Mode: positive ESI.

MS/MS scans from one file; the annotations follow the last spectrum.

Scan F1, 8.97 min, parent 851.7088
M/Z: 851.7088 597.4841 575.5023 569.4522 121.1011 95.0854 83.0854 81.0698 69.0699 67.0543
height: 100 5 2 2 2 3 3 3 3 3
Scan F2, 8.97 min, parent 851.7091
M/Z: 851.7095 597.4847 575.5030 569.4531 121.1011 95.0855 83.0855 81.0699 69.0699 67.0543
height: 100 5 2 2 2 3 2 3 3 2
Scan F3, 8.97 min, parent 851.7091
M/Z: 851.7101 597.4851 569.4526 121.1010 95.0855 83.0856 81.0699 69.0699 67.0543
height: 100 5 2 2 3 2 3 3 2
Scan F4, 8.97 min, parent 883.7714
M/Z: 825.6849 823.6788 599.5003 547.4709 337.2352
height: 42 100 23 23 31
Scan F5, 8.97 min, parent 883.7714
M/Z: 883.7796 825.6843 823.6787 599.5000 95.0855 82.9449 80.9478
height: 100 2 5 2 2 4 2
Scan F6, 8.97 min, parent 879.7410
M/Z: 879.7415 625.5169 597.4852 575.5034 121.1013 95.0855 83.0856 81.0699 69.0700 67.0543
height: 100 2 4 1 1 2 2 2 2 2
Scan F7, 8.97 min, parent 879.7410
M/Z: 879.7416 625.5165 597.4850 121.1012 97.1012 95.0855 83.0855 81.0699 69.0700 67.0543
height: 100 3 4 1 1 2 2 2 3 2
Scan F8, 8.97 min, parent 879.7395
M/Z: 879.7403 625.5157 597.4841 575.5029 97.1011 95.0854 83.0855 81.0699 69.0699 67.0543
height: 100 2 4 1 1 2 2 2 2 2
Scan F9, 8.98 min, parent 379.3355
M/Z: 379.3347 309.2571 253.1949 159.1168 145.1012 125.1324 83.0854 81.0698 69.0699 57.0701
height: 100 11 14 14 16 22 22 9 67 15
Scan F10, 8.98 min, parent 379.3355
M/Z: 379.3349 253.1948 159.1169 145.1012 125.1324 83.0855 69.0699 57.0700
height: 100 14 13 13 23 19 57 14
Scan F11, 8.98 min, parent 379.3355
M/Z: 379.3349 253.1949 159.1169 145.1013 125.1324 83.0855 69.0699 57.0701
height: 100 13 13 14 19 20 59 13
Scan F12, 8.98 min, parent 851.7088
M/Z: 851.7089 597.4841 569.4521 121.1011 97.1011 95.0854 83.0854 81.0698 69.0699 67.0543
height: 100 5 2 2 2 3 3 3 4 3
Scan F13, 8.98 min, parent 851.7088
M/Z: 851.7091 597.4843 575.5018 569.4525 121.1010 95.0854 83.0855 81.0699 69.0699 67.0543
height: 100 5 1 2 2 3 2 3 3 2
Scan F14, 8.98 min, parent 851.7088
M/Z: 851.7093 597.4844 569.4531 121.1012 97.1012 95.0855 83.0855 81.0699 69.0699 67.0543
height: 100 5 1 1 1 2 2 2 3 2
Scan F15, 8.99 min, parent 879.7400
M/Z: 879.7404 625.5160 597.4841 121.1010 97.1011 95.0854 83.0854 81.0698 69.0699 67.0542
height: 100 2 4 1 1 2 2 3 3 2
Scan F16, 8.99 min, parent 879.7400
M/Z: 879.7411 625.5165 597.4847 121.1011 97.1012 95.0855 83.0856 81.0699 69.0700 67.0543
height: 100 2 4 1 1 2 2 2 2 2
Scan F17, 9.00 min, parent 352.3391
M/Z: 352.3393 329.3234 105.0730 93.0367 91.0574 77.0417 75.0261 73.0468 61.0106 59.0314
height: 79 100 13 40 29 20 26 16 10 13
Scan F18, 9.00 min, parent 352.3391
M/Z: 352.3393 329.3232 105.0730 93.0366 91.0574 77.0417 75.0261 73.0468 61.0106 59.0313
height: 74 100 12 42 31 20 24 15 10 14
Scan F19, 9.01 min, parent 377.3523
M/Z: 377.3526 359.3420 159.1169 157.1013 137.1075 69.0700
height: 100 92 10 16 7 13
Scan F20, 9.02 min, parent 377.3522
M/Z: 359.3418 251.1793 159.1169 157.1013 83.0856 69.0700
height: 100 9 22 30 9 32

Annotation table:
F1 (851.7088): Likely formula C53H96O6 ([M+Na]+, ion C53H96NaO6+).
Peak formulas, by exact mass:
  m/z 67.0543 C5H7+
  m/z 69.0699 C5H9+
  m/z 81.0698 C6H9+
  m/z 83.0854 C6H11+
  m/z 95.0854 C7H11+
  m/z 121.1011 C9H13+
  m/z 569.4522 C35H62NaO4+
  m/z 597.4841 C37H66NaO4+
  m/z 851.7088 precursor
F2 (851.7091): Likely formula C53H96O6 ([M+Na]+, ion C53H96NaO6+).
Peak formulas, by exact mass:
  m/z 67.0543 C5H7+
  m/z 69.0699 C5H9+
  m/z 81.0699 C6H9+
  m/z 83.0855 C6H11+
  m/z 95.0855 C7H11+
  m/z 121.1011 C9H13+
  m/z 569.4531 C35H62NaO4+
  m/z 575.5030 C37H67O4+
  m/z 597.4847 C37H66NaO4+
  m/z 851.7095 precursor
F3 (851.7091): Likely formula C53H96O6 ([M+Na]+, ion C53H96NaO6+).
Peak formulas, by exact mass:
  m/z 67.0543 C5H7+
  m/z 69.0699 C5H9+
  m/z 81.0699 C6H9+
  m/z 83.0856 C6H11+
  m/z 95.0855 C7H11+
  m/z 121.1010 C9H13+
  m/z 569.4526 C35H62NaO4+
  m/z 597.4851 C37H66NaO4+
  m/z 851.7101 precursor
F4 (883.7714): Not annotated.
F5 (883.7714): Not annotated.
F6 (879.7410): Likely formula C55H100O6 ([M+Na]+, ion C55H100NaO6+).
Peak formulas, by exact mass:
  m/z 67.0543 C5H7+
  m/z 69.0700 C5H9+
  m/z 81.0699 C6H9+
  m/z 83.0856 C6H11+
  m/z 95.0855 C7H11+
  m/z 121.1013 C9H13+
  m/z 575.5034 C37H67O4+
  m/z 597.4852 C37H66NaO4+
  m/z 625.5169 C39H70NaO4+
  m/z 879.7415 precursor
F7 (879.7410): Likely formula C55H100O6 ([M+Na]+, ion C55H100NaO6+). Likely class: Glycerolipids.
Peak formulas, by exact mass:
  m/z 67.0543 C5H7+
  m/z 69.0700 C5H9+
  m/z 81.0699 C6H9+
  m/z 83.0855 C6H11+
  m/z 95.0855 C7H11+
  m/z 97.1012 C7H13+
  m/z 121.1012 C9H13+
  m/z 597.4850 C37H66NaO4+
  m/z 625.5165 C39H70NaO4+
  m/z 879.7416 precursor
F8 (879.7395): Likely formula C55H100O6 ([M+Na]+, ion C55H100NaO6+). Likely class: Glycerolipids.
Peak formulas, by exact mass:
  m/z 67.0543 C5H7+
  m/z 69.0699 C5H9+
  m/z 81.0699 C6H9+
  m/z 83.0855 C6H11+
  m/z 95.0854 C7H11+
  m/z 97.1011 C7H13+
  m/z 597.4841 C37H66NaO4+
  m/z 625.5157 C39H70NaO4+
  m/z 879.7403 precursor
F9 (379.3355): The ion is C28H43+.
Peak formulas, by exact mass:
  m/z 57.0701 C4H9+
  m/z 69.0699 C5H9+
  m/z 81.0698 C6H9+
  m/z 83.0854 C6H11+
  m/z 125.1324 C9H17+
  m/z 145.1012 C11H13+
  m/z 159.1168 C12H15+
  m/z 253.1949 C19H25+
  m/z 309.2571 C23H33+
  m/z 379.3347 precursor
F10 (379.3355): The ion is C28H43+.
Peak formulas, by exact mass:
  m/z 57.0700 C4H9+
  m/z 69.0699 C5H9+
  m/z 83.0855 C6H11+
  m/z 125.1324 C9H17+
  m/z 145.1012 C11H13+
  m/z 159.1169 C12H15+
  m/z 253.1948 C19H25+
  m/z 379.3349 precursor
F11 (379.3355): The ion is C28H43+. Likely class: Steroids and steroid derivatives.
Peak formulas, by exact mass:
  m/z 57.0701 C4H9+
  m/z 69.0699 C5H9+
  m/z 83.0855 C6H11+
  m/z 125.1324 C9H17+
  m/z 145.1013 C11H13+
  m/z 159.1169 C12H15+
  m/z 253.1949 C19H25+
  m/z 379.3349 precursor
F12 (851.7088): Likely formula C53H96O6 ([M+Na]+, ion C53H96NaO6+).
Peak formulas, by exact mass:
  m/z 67.0543 C5H7+
  m/z 69.0699 C5H9+
  m/z 81.0698 C6H9+
  m/z 83.0854 C6H11+
  m/z 95.0854 C7H11+
  m/z 97.1011 C7H13+
  m/z 121.1011 C9H13+
  m/z 597.4841 C37H66NaO4+
  m/z 851.7089 precursor
F13 (851.7088): Likely formula C53H96O6 ([M+Na]+, ion C53H96NaO6+). Likely class: Glycerolipids.
Peak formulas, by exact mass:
  m/z 67.0543 C5H7+
  m/z 69.0699 C5H9+
  m/z 81.0699 C6H9+
  m/z 83.0855 C6H11+
  m/z 95.0854 C7H11+
  m/z 121.1010 C9H13+
  m/z 569.4525 C35H62NaO4+
  m/z 597.4843 C37H66NaO4+
  m/z 851.7091 precursor
F14 (851.7088): Likely formula C53H96O6 ([M+Na]+, ion C53H96NaO6+).
Peak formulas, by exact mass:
  m/z 67.0543 C5H7+
  m/z 69.0699 C5H9+
  m/z 81.0699 C6H9+
  m/z 83.0855 C6H11+
  m/z 95.0855 C7H11+
  m/z 97.1012 C7H13+
  m/z 121.1012 C9H13+
  m/z 569.4531 C35H62NaO4+
  m/z 597.4844 C37H66NaO4+
  m/z 851.7093 precursor
F15 (879.7400): Likely formula C55H100O6 ([M+Na]+, ion C55H100NaO6+). Likely class: Glycerolipids.
Peak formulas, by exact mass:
  m/z 67.0542 C5H7+
  m/z 69.0699 C5H9+
  m/z 81.0698 C6H9+
  m/z 83.0854 C6H11+
  m/z 95.0854 C7H11+
  m/z 97.1011 C7H13+
  m/z 121.1010 C9H13+
  m/z 597.4841 C37H66NaO4+
  m/z 625.5160 C39H70NaO4+
  m/z 879.7404 precursor
F16 (879.7400): Likely formula C55H100O6 ([M+Na]+, ion C55H100NaO6+).
Peak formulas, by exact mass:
  m/z 67.0543 C5H7+
  m/z 69.0700 C5H9+
  m/z 81.0699 C6H9+
  m/z 83.0856 C6H11+
  m/z 95.0855 C7H11+
  m/z 97.1012 C7H13+
  m/z 121.1011 C9H13+
  m/z 597.4847 C37H66NaO4+
  m/z 625.5165 C39H70NaO4+
  m/z 879.7411 precursor
F17 (352.3391): No confident match or formula.
F18 (352.3391): Unknown.
F19 (377.3523): Likely formula C24H44N2O ([M+H]+, ion C24H45N2O+).
Peak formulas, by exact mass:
  m/z 69.0700 C5H9+
  m/z 137.1075 C8H13N2+
  m/z 157.1013 C12H13+
  m/z 159.1169 C12H15+
  m/z 359.3420 C24H43N2+
  m/z 377.3526 precursor
Possible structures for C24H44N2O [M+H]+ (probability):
  CCCCCCC(O)CC=CCCCCCCCC1=NC2CCCCC2N1 (36%)
  something else (64%)
F20 (377.3522): Likely formula C24H44N2O ([M+H]+, ion C24H45N2O+).
Peak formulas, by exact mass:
  m/z 69.0700 C5H9+
  m/z 83.0856 C6H11+
  m/z 157.1013 C12H13+
  m/z 159.1169 C12H15+
  m/z 359.3418 C24H43N2+
Possible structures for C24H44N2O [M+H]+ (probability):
  CCCCCCC(O)CC=CCCCCCCCC1=NC2CCCCC2N1 (36%)
  something else (64%)
